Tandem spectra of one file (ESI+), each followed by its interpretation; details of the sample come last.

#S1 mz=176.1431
strong (>30%): 176.1430 [C12H18N+ precursor]
medium (5-30%): 134.0961 [C9H12N+ (C3H6 lost)]
weak (<5%): 164.0479 153.9366 143.0905 134.0703 81.0702 [C6H9+ (C6H9N lost)] 80.9053 76.0568
Composition C12H18N+; not identified further. (p = 0.98). Observed at 449 s.

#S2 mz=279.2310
strong (>30%): 279.2309 [C18H31O2+ precursor] 123.1167 [C9H15+] 109.1010 [C8H13+] 95.0854 [C7H11+] 81.0699 [C6H9+] 67.0544 [C5H7+]
medium (5-30%): 149.1323 [C11H17+] 137.1322 [C10H17+] 121.1010 [C9H13+]
weak (<5%): 191.1436 173.1326 107.0854 97.1010 96.0888 93.0700 91.9445 80.9478 69.0701 [C5H9+]
Composition C18H31O2+; not identified further. Likely class: Fatty Acyls. (p = 1.00). Observed at 448 s.

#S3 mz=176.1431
strong (>30%): 176.1430 [C12H18N+ precursor] 134.0961 [C9H12N+ (C3H6 lost)]
weak (<5%): 153.9376 135.0432 121.1011 [C9H13+ (C3H5N lost)] 119.0854 [C9H11+ (C3H7N lost)] 81.0701 [C6H9+ (C6H9N lost)]
Composition C12H18N+; not identified further. (p = 0.99). Observed at 426 s.

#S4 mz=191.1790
strong (>30%): 191.1790 [C14H23+ precursor] 135.1165 [C10H15+ (C4H8 lost)] 121.1009 [C9H13+ (C5H10 lost)] 95.0854 [C7H11+ (C7H12 lost)]
medium (5-30%): 149.1323 [C11H17+ (C3H6 lost)] 148.1117 109.1011 [C8H13+ (C6H10 lost)] 107.0853 [C8H11+ (C6H12 lost)] 97.1011 [C7H13+ (C7H10 lost)] 93.0696 [C7H9+ (C7H14 lost)] 83.0855 [C6H11+] 81.0699 [C6H9+] 69.0701 [C5H9+]
weak (<5%): 174.1271 163.1481 150.1013 136.1201 123.1161 122.1043 96.0886 79.0543 67.0545 57.0701 55.0546 [C4H7+]
Composition C14H23+; not identified further. (p = 1.00). Observed at 449 s.

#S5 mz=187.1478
strong (>30%): 187.1470 [C14H19+ precursor] 145.1008 [C11H13+ (C3H6 lost)] 88.0216
medium (5-30%): 159.1162 [C12H15+ (C2H4 lost)] 122.9647 83.0858 [C6H11+]
Composition C14H19+; not identified further. (p = 1.00). Observed at 421 s.

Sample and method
Source: Rattus
Acquired on: Q Exactive
Preparation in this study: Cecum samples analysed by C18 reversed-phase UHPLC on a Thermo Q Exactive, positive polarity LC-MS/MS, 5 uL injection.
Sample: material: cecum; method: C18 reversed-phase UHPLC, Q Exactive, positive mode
Study: SEED - Rat Cecum
